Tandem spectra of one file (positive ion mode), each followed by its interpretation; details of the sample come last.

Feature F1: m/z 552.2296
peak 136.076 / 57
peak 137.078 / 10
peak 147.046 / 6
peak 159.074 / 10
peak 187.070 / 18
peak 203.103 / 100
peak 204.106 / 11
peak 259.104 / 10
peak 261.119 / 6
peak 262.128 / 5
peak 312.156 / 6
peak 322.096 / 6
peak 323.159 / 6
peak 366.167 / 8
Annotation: Ion C24H34N5O10+, likely [M+H]+ of C24H33N5O10; structure open. Class: Polypeptides. Estimated probability 0.92. RT 2.0 min.
Structure candidates for C24H33N5O10 [M+H]+, most likely first: CC(NC(=O)C(N)CC(=O)O)C(=O)NC(Cc1ccc(O)cc1)C(=O)N1CCCC1C(=O)NC(CO)C(=O)O, p=0.54 | not listed, p=0.46
Peaks: 136.076 = C8H10NO+ | 187.070 = C7H11N2O4+ | 203.103 = C8H15N2O4+ | 261.119 = C9H17N4O5+

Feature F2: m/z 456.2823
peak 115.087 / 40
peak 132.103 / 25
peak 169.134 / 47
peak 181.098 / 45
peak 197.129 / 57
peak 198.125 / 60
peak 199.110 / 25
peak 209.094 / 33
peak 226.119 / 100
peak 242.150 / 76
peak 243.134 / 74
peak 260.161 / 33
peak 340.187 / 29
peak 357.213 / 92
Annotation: Ion C21H38N5O6+, likely [M+H]+ of C21H37N5O6; structure open. Estimated probability 0.96. RT 3.1 min.
Structure candidates for C21H37N5O6 [M+H]+, most likely first: CC(C)CC(NC(=O)C(CCC(N)=O)NC(=O)C1CCCN1C(=O)C(N)C(C)C)C(=O)O (in silico), p=0.15 | CCC(C)C(NC(=O)C(CCC(N)=O)NC(=O)C1CCCN1C(=O)C(N)C(C)C)C(=O)O (in silico), p=0.05 | not listed, p=0.80
Peaks: 115.087 = C5H11N2O+ | 132.103 = C6H14NO2+ | 169.134 = C9H17N2O+ | 181.098 = C9H13N2O2+ | 197.129 = C10H17N2O2+ | 226.119 = C10H16N3O3+ | 242.150 = C11H20N3O3+ | 243.134 = C11H19N2O4+ | 260.161 = C11H22N3O4+ | 340.187 = C16H26N3O5+ | 357.213 = C16H29N4O5+ (C5H9NO lost)

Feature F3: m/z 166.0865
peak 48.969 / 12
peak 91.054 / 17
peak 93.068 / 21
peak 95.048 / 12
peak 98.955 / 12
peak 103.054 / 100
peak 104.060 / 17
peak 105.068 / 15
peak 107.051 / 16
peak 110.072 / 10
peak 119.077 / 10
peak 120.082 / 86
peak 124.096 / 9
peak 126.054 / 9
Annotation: Ion C9H12NO2+, likely [M+H]+ of C9H11NO2; structure open. Estimated probability 0.91. RT 2.0 min.
Structure candidates for C9H11NO2 [M+H]+, most likely first: Phenylalanine, NC(Cc1ccccc1)C(=O)O, p=0.25 | not listed, p=0.75
Peaks: 91.054 = C7H7+ (C2H5NO2 lost) | 93.068 = C7H9+ (C2H3NO2 lost) | 95.048 = C6H7O+ (C3H5NO lost) | 103.054 = C8H7+ (CH5NO2 lost) | 107.051 = C7H7O+ (C2H5NO lost) | 120.082 = C8H10N+ (CH2O2 lost) | 126.054 = C6H8NO2+ (C3H4 lost)

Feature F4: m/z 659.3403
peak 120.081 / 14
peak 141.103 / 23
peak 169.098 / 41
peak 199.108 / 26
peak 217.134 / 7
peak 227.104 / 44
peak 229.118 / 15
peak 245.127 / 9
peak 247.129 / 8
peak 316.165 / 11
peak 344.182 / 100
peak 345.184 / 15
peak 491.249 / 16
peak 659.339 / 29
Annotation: Ion C32H47N6O9+, likely [M+H]+ of C32H46N6O9; structure open. Class: Carboxylic acids and derivatives. Estimated probability 1.00. RT 3.6 min.
Structure candidates for C32H46N6O9 [M+H]+, most likely first: CC(N)C(=O)N1CCCC1C(=O)NC(Cc1ccccc1)C(=O)N1CCCC1C(=O)NC(CCC(=O)O)C(=O)NC(C(=O)O)C(C)C (in silico), p=0.23 | not listed, p=0.77
Peaks: 120.081 = C8H10N+ | 141.103 = C7H13N2O+ | 169.098 = C8H13N2O2+ | 199.108 = C9H15N2O3+ | 217.134 = C13H17N2O+ | 659.339 = precursor

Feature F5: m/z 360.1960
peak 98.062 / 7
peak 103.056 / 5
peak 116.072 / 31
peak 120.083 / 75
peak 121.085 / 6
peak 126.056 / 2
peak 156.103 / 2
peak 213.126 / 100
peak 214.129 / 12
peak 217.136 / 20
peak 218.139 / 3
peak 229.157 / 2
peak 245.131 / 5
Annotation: The ion is C19H26N3O4+. Class: Polypeptides. May be an in-source fragment. Estimated probability 1.00. RT 3.1 min.
Peaks: 98.062 = C5H8NO+ | 103.056 = C8H7+ | 116.072 = C5H10NO2+ | 120.083 = C8H10N+ | 217.136 = C13H17N2O+ | 245.131 = C14H17N2O2+

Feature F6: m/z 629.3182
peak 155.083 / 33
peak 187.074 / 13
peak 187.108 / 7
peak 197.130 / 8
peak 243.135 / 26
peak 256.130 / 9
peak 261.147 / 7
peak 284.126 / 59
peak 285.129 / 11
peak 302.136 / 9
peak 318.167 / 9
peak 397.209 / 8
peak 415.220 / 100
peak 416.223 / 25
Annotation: Ion C27H45N6O11+, likely [M+H]+ of C27H44N6O11; structure open. Estimated probability 0.93. RT 3.1 min.
Peaks: 155.083 = C7H11N2O2+ | 187.108 = C8H15N2O3+ | 197.130 = C10H17N2O2+ | 256.130 = C11H18N3O4+

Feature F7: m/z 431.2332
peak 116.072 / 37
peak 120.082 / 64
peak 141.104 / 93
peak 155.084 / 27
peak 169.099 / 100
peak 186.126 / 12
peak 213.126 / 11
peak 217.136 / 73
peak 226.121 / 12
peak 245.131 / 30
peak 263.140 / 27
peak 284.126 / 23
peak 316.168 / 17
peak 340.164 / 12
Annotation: Ion C22H31N4O5+, likely [M+H]+ of C22H30N4O5; structure open. Class: Polypeptides. Estimated probability 0.95. RT 3.2 min.
Structure candidates for C22H30N4O5 [M+H]+, most likely first: CC(N)C(=O)N1CCCC1C(=O)NC(Cc1ccccc1)C(=O)N1CCCC1C(=O)O (in silico), p=0.22 | not listed, p=0.78
Peaks: 116.072 = C5H10NO2+ | 120.082 = C8H10N+ | 141.104 = C7H13N2O+ | 169.099 = C13H13+ | 213.126 = C15H17O+ | 217.136 = C13H17N2O+ | 263.140 = C14H19N2O3+ | 316.168 = C17H22N3O3+ | 340.164 = C19H22N3O3+ (C3H9NO2 lost)

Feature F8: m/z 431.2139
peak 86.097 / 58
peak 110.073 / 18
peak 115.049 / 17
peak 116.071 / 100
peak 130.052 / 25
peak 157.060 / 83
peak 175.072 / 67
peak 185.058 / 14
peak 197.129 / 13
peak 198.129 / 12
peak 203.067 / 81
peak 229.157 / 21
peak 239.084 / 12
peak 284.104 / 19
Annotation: Ion C18H31N4O8+, likely [M+H]+ of C18H30N4O8; structure open. Estimated probability 0.95. RT 2.7 min.
Peaks: 86.097 = C5H12N+ | 115.049 = C4H7N2O2+ | 116.071 = C5H10NO2+ | 157.060 = C6H9N2O3+ | 175.072 = C6H11N2O4+ | 197.129 = C10H17N2O2+ | 198.129 = C14H16N+ | 203.067 = C7H11N2O5+ | 284.104 = C15H14N3O3+

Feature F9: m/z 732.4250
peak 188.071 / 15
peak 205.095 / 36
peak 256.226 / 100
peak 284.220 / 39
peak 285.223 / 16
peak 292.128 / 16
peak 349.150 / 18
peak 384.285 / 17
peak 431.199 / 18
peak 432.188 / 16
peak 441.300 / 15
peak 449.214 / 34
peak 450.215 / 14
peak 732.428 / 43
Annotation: Ion C36H58N7O9+, likely [M+H]+ of C36H57N7O9; structure open. Class: Polypeptides. Estimated probability 0.90. RT 5.0 min.
Peaks: 188.071 = C11H10NO2+ | 732.428 = precursor

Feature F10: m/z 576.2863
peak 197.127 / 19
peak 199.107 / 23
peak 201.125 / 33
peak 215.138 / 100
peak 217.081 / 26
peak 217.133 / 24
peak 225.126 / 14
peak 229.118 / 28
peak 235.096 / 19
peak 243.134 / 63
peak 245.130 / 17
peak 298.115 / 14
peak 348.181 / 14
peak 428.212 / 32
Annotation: Ion C24H42N5O11+, likely [M+H]+ of C24H41N5O11; structure open. Estimated probability 0.95. RT 2.2 min.
Peaks: 199.107 = C9H15N2O3+ | 201.125 = C9H17N2O3+ | 215.138 = C10H19N2O3+ | 217.081 = C8H13N2O5+ | 217.133 = C13H17N2O+ | 225.126 = C16H17O+ | 229.118 = C10H17N2O4+ | 243.134 = C11H19N2O4+ | 245.130 = C14H17N2O2+ | 348.181 = C19H26NO5+

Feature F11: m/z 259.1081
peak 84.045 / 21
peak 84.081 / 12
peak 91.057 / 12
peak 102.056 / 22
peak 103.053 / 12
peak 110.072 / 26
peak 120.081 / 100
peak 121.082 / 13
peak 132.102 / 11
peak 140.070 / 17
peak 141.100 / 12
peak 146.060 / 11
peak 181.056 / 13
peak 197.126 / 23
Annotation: The ion is C14H15N2O3+. Another ion of the same compound would help confirm this. Estimated probability 0.91. RT 2.2 min.
Peaks: 84.045 = C4H6NO+ | 84.081 = C5H10N+ | 102.056 = C4H8NO2+ | 103.053 = C8H7+ | 120.081 = C8H10N+ | 140.070 = C7H10NO2+ | 146.060 = C9H8NO+

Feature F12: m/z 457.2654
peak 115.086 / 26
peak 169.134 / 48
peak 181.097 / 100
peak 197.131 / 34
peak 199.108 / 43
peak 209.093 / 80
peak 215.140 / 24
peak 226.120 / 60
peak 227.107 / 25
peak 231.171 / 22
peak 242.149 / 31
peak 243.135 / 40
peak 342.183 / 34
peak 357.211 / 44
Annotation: Ion C21H37N4O7+, likely [M+H]+ of C21H36N4O7; structure open. Estimated probability 0.95. RT 3.1 min.
Peaks: 115.086 = C5H11N2O+ | 169.134 = C9H17N2O+ | 181.097 = C9H13N2O2+ | 199.108 = C9H15N2O3+ | 209.093 = C10H13N2O3+ | 215.140 = C10H19N2O3+ | 226.120 = C10H16N3O3+ | 227.107 = C15H15O2+ | 231.171 = C11H23N2O3+ | 242.149 = C11H20N3O3+ | 342.183 = C19H24N3O3+ | 357.211 = C16H29N4O5+

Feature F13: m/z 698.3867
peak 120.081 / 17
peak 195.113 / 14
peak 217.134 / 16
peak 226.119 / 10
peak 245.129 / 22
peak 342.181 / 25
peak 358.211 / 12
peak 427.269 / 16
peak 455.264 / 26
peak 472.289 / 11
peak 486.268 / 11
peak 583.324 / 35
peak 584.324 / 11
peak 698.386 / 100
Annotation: Ion C35H52N7O8+, likely [M+H]+ of C35H51N7O8; structure open. Class: Polypeptides. Estimated probability 0.99. RT 3.6 min.
Peaks: 120.081 = C8H10N+ | 195.113 = C10H15N2O2+ | 217.134 = C13H17N2O+ | 226.119 = C10H16N3O3+ | 245.129 = C14H17N2O2+ | 698.386 = precursor

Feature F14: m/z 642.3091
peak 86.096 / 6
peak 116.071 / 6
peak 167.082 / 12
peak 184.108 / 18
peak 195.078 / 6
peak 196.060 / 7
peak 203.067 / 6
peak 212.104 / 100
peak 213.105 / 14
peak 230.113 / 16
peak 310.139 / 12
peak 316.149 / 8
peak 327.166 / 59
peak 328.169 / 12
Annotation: Ion C27H44N7O11+, likely [M+H]+ of C27H43N7O11; structure open. Estimated probability 0.91. RT 2.8 min.
Peaks: 86.096 = C5H12N+ | 116.071 = C5H10NO2+ | 167.082 = C8H11N2O2+ | 184.108 = C8H14N3O2+ | 195.078 = C9H11N2O3+ | 212.104 = C9H14N3O3+

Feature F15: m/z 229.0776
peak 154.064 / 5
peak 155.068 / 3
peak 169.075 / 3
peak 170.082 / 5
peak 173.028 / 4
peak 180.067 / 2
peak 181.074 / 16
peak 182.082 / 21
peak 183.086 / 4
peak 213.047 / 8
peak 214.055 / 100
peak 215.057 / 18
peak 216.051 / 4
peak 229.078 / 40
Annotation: Ion C13H13N2S+, likely [M+H]+ of C13H12N2S; structure open. Estimated probability 0.98. RT 3.9 min.
Structure candidates for C13H12N2S [M+H]+, most likely first: 1-methyl-4-methylthio-beta-carboline, CSc1cnc(C)c2[nH]c3ccccc3c12, p=0.41 | CSc1ccc2c(c1)[nH]c1c(C)nccc12 (in silico), p=0.03 | CSc1cc2c([nH]c3ccccc32)c(C)n1 (in silico), p=0.03 | not listed, p=0.53
Peaks: 154.064 = C11H8N+ (C2H5NS lost) | 181.074 = C12H9N2+ (CH4S lost) | 213.047 = C12H9N2S+ (CH4 lost) | 229.078 = precursor

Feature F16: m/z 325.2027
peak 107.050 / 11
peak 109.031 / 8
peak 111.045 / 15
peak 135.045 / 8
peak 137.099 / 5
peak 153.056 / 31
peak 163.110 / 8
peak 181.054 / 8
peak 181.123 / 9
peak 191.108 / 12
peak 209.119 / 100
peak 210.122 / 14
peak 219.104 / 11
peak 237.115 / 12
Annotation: Ion C18H29O5+, likely [M+H]+ of C18H28O5; structure open. Estimated probability 0.92. RT 6.4 min.
Peaks: 107.050 = C7H7O+ | 111.045 = C6H7O2+ | 135.045 = C8H7O2+ | 153.056 = C8H9O3+ | 181.123 = C11H17O2+ | 191.108 = C12H15O2+ | 209.119 = C12H17O3+ | 237.115 = C13H17O4+ (C5H12O lost)

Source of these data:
Source given for the study: environmental samples
Acquired on: maXis
Preparation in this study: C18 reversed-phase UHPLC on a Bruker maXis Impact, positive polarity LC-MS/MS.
Material: bacterial isolate
Setting: cave
Project: Cave Bacteria Metabolic Profiling
